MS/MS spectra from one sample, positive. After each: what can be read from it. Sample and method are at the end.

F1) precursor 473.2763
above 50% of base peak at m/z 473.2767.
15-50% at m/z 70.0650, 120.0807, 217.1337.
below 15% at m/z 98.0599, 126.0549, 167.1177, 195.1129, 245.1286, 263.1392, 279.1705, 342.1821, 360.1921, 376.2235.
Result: C25H37N4O5+; most likely C25H36N4O5 as [M+H]+. No structure assigned. Observed at 7.2 min.
Possible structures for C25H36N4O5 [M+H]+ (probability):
  16% CC(C)CC(NC(=O)C(Cc1ccccc1)NC(=O)C1CCCN1C(=O)C1CCCN1)C(=O)O (in silico)
  7% CCC(C)C(NC(=O)C(Cc1ccccc1)NC(=O)C1CCCN1C(=O)C1CCCN1)C(=O)O (in silico)
  77% none of these
Peak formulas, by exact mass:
  473.2767 C25H37N4O5+ (precursor)
  376.2235 C20H30N3O4+
  360.1921 C19H26N3O4+
  279.1705 C15H23N2O3+
  263.1392 C14H19N2O3+
  245.1286 C14H17N2O2+
  217.1337 C13H17N2O+
  195.1129 C10H15N2O2+
  167.1177 C9H15N2O+
  126.0549 C6H8NO2+
  120.0807 C8H10N+
  98.0599 C5H8NO+
  70.0650 C4H8N+

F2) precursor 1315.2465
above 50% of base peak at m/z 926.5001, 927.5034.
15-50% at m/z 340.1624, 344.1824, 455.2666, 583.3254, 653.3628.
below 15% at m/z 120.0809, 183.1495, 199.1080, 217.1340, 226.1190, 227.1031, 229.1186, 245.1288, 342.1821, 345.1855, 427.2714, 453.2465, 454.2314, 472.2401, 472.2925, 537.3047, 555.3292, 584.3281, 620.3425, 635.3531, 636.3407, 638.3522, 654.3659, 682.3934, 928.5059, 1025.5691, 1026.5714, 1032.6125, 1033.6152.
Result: Unassigned. Observed at 7.6 min.

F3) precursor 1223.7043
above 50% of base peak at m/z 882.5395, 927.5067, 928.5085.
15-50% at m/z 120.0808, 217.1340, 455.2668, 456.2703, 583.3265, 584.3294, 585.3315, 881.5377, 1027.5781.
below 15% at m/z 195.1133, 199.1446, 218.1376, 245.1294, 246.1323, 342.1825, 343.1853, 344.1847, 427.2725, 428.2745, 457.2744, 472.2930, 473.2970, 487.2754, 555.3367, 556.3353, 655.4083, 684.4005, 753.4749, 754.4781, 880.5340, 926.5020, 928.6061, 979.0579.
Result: Not annotated. Observed at 7.2 min.

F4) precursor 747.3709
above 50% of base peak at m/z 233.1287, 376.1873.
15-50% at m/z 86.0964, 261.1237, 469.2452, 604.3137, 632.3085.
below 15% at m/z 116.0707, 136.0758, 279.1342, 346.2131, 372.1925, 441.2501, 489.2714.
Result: C39H51N6O9+; most likely C39H50N6O9 as [M+H]+. No structure assigned. Observed at 6.8 min.
Possible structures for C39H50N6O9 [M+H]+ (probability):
  18% CC(C)CC(NC(=O)C(Cc1ccccc1)NC(=O)C1CCC(=O)N1)C(=O)N1CCCC1C(=O)NC(Cc1ccc(O)cc1)C(=O)N1CCCC1C(=O)O (in silico)
  82% none of these
Peak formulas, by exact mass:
  489.2714 C25H37N4O6+
  469.2452 C25H33N4O5+
  441.2501 C24H33N4O4+
  376.1873 C19H26N3O5+
  261.1237 C14H17N2O3+
  233.1287 C13H17N2O2+
  136.0758 C8H10NO+
  116.0707 C5H10NO2+
  86.0964 C5H12N+

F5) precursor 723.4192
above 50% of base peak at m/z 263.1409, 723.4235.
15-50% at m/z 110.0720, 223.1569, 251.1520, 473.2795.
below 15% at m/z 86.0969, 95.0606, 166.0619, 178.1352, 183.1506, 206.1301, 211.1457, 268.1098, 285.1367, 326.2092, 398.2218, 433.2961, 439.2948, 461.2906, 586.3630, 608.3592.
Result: No annotation. Observed at 7.2 min.

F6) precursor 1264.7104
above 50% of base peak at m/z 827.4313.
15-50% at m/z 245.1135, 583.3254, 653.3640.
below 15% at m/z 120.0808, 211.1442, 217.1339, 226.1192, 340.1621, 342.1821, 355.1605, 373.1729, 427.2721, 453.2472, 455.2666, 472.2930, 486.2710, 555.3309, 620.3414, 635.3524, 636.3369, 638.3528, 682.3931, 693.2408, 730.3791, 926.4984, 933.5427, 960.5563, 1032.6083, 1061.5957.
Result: Unassigned. Observed at 7.6 min.

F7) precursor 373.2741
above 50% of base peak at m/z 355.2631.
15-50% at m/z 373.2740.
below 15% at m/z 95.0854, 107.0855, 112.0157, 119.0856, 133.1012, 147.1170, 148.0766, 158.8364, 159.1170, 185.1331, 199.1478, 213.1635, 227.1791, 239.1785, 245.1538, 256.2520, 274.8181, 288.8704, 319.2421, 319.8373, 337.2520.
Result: The ion is C24H37O3+. Observed at 8.1 min.
Peak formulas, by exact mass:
  373.2740 C24H37O3+ (precursor)
  355.2631 C24H35O2+
  337.2520 C24H33O+
  319.2421 C24H31+
  245.1538 C16H21O2+
  239.1785 C18H23+
  227.1791 C17H23+
  213.1635 C16H21+
  199.1478 C15H19+
  185.1331 C14H17+
  159.1170 C12H15+
  147.1170 C11H15+
  133.1012 C10H13+
  119.0856 C9H11+
  107.0855 C8H11+
  95.0854 C7H11+

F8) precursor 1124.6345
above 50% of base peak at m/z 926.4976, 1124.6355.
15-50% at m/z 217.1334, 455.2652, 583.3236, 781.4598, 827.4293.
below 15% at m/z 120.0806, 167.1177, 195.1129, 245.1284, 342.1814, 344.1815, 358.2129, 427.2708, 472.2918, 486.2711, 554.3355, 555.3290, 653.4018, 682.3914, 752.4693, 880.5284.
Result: Not annotated. Observed at 7.1 min.

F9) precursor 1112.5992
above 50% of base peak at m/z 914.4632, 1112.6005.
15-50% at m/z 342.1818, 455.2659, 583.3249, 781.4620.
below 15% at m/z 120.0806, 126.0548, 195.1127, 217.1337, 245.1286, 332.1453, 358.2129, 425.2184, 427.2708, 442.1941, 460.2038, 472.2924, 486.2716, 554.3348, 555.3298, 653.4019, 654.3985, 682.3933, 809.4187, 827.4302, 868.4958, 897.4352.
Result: No confident match or formula. Observed at 6.8 min.

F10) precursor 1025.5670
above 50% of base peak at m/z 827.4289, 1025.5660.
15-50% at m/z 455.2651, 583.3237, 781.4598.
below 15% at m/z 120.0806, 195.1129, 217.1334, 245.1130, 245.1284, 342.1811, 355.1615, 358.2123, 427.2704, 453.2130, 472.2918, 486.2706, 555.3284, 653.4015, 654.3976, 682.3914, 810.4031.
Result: No confident match or formula. Observed at 7.0 min.

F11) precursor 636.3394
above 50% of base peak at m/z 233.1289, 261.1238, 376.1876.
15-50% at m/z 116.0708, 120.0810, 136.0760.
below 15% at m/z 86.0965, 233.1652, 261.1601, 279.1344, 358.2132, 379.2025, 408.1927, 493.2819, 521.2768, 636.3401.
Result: C34H46N5O7+; most likely C34H45N5O7 as [M+H]+. No structure assigned. Observed at 6.9 min.
Possible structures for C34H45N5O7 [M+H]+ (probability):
  6% CC(C)CC(NC(=O)C(N)Cc1ccccc1)C(=O)N1CCCC1C(=O)NC(Cc1ccc(O)cc1)C(=O)N1CCCC1C(=O)O (in silico)
  5% CCC(C)C(NC(=O)C(N)Cc1ccccc1)C(=O)N1CCCC1C(=O)NC(Cc1ccc(O)cc1)C(=O)N1CCCC1C(=O)O (in silico)
  89% none of these
Peak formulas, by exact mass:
  636.3401 C34H46N5O7+ (precursor)
  376.1876 C21H28O6+•
  279.1344 C14H19N2O4+
  261.1601 C15H21N2O2+
  261.1238 C14H17N2O3+
  233.1652 C14H21N2O+
  233.1289 C13H17N2O2+
  136.0760 C8H10NO+
  120.0810 C8H10N+
  116.0708 C5H10NO2+
  86.0965 C5H12N+

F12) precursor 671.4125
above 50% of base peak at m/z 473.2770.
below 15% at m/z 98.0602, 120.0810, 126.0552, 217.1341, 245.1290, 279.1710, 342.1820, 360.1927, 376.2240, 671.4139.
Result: C35H55N6O7+; most likely C35H54N6O7 as [M+H]+. No structure assigned. Class: Polypeptides. Observed at 7.2 min.
Possible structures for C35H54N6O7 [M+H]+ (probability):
  47% CC(C)CC(NC(=O)C(Cc1ccccc1)NC(=O)C1CCCN1C(=O)C1CCCN1C(=O)C(NC(=O)C(N)C(C)C)C(C)C)C(=O)O
  3% CCC(C)C(NC(=O)C(Cc1ccccc1)NC(=O)C1CCCN1C(=O)C1CCCN1C(=O)C(NC(=O)C(N)C(C)C)C(C)C)C(=O)O (in silico)
  50% none of these
Peak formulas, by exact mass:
  671.4139 C35H55N6O7+ (precursor)
  473.2770 C27H39NO6+•
  376.2240 C22H32O5+•
  279.1710 C15H23N2O3+
  245.1290 C14H17N2O2+
  217.1341 C13H17N2O+
  120.0810 C8H10N+

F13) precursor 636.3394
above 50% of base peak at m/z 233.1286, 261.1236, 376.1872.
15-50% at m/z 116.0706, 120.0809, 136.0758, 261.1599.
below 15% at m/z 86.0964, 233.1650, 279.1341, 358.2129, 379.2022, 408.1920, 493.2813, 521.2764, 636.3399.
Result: C34H46N5O7+; most likely C34H45N5O7 as [M+H]+. No structure assigned. Observed at 6.8 min.
Possible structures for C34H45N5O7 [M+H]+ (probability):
  6% CC(C)CC(NC(=O)C(N)Cc1ccccc1)C(=O)N1CCCC1C(=O)NC(Cc1ccc(O)cc1)C(=O)N1CCCC1C(=O)O (in silico)
  5% CCC(C)C(NC(=O)C(N)Cc1ccccc1)C(=O)N1CCCC1C(=O)NC(Cc1ccc(O)cc1)C(=O)N1CCCC1C(=O)O (in silico)
  89% none of these
Peak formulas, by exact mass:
  636.3399 C34H46N5O7+ (precursor)
  521.2764 C29H37N4O5+
  493.2813 C28H37N4O4+
  376.1872 C19H26N3O5+
  358.2129 C20H28N3O3+
  279.1341 C14H19N2O4+
  261.1599 C15H21N2O2+
  261.1236 C14H17N2O3+
  233.1650 C14H21N2O+
  233.1286 C13H17N2O2+
  136.0758 C8H10NO+
  120.0809 C8H10N+
  116.0706 C5H10NO2+
  86.0964 C5H12N+

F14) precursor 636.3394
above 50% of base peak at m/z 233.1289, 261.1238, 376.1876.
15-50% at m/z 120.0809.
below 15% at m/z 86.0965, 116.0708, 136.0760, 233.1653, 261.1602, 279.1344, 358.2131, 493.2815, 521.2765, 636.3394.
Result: C34H46N5O7+; most likely C34H45N5O7 as [M+H]+. No structure assigned. Observed at 6.9 min.
Possible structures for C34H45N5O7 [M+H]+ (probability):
  6% CC(C)CC(NC(=O)C(N)Cc1ccccc1)C(=O)N1CCCC1C(=O)NC(Cc1ccc(O)cc1)C(=O)N1CCCC1C(=O)O (in silico)
  5% CCC(C)C(NC(=O)C(N)Cc1ccccc1)C(=O)N1CCCC1C(=O)NC(Cc1ccc(O)cc1)C(=O)N1CCCC1C(=O)O (in silico)
  89% none of these
Peak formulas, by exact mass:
  636.3394 C34H46N5O7+ (precursor)
  521.2765 C29H37N4O5+
  493.2815 C28H37N4O4+
  376.1876 C21H28O6+•
  358.2131 C20H28N3O3+
  279.1344 C14H19N2O4+
  261.1602 C15H21N2O2+
  261.1238 C14H17N2O3+
  233.1653 C14H21N2O+
  233.1289 C13H17N2O2+
  136.0760 C8H10NO+
  120.0809 C8H10N+
  116.0708 C5H10NO2+

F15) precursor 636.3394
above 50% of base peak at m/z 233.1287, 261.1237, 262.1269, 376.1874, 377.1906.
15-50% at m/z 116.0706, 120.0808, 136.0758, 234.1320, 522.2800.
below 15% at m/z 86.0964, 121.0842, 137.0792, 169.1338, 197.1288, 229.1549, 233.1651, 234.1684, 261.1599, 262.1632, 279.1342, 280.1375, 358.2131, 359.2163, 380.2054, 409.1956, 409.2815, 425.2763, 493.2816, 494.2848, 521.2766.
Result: C34H46N5O7+; most likely C34H45N5O7 as [M+H]+. No structure assigned. Observed at 6.9 min.
Peak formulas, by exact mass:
  494.2848 C25H40N3O7+
  425.2763 C21H37N4O5+
  409.2815 C21H37N4O4+
  409.1956 C20H29N2O7+
  377.1906 C14H27N5O7+•
  358.2131 C20H28N3O3+
  279.1342 C14H19N2O4+
  261.1599 C15H21N2O2+
  261.1237 C14H17N2O3+
  233.1651 C14H21N2O+
  233.1287 C13H17N2O2+
  229.1549 C11H21N2O3+
  197.1288 C10H17N2O2+
  136.0758 C8H10NO+
  120.0808 C8H10N+
  116.0706 C5H10NO2+
  86.0964 C5H12N+

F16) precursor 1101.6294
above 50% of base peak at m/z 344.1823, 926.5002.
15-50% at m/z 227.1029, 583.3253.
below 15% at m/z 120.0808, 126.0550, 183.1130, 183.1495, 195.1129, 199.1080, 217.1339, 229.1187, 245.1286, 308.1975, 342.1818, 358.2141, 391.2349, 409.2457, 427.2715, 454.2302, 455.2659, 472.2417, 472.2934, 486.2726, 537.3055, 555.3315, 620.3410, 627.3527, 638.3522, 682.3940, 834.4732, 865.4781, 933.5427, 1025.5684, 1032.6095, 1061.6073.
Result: No confident match or formula. Observed at 7.6 min.

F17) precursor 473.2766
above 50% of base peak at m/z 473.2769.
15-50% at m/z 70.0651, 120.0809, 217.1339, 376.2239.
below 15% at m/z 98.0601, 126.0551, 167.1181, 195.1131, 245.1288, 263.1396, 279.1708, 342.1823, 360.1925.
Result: C25H37N4O5+; most likely C25H36N4O5 as [M+H]+. No structure assigned. Observed at 7.2 min.
Possible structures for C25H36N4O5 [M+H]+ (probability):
  16% CC(C)CC(NC(=O)C(Cc1ccccc1)NC(=O)C1CCCN1C(=O)C1CCCN1)C(=O)O (in silico)
  7% CCC(C)C(NC(=O)C(Cc1ccccc1)NC(=O)C1CCCN1C(=O)C1CCCN1)C(=O)O (in silico)
  77% none of these
Peak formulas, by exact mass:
  473.2769 C25H37N4O5+ (precursor)
  279.1708 C15H23N2O3+
  263.1396 C14H19N2O3+
  245.1288 C14H17N2O2+
  217.1339 C13H17N2O+
  195.1131 C10H15N2O2+
  167.1181 C9H15N2O+
  126.0551 C6H8NO2+
  120.0809 C8H10N+
  98.0601 C5H8NO+
  70.0651 C4H8N+

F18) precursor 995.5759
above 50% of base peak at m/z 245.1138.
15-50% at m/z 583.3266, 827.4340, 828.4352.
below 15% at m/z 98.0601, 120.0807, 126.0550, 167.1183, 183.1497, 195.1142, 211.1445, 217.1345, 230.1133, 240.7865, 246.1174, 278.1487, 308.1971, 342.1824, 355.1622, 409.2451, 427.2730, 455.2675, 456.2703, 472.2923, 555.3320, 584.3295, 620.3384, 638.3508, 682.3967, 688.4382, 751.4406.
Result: No confident match or formula. Observed at 7.7 min.

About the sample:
Organism or sample type: Bifidobacterium longum
Mass spectrometer: Orbitrap Fusion Lumos
Study design: Bifidobacterium longum was grown for 8 hours with or without a bile salt hydrolase inhibitor (GR-7) and with cholic acid and deoxycholic acid. The study examines how inhibiting bile salt hydrolase changes the metabolome, with media and blank controls.
Preparation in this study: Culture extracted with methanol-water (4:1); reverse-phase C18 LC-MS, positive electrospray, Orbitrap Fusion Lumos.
Material: culture
Treatment: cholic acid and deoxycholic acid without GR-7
Time: 8 hours
Extract: methanol-water (4:1)
Method: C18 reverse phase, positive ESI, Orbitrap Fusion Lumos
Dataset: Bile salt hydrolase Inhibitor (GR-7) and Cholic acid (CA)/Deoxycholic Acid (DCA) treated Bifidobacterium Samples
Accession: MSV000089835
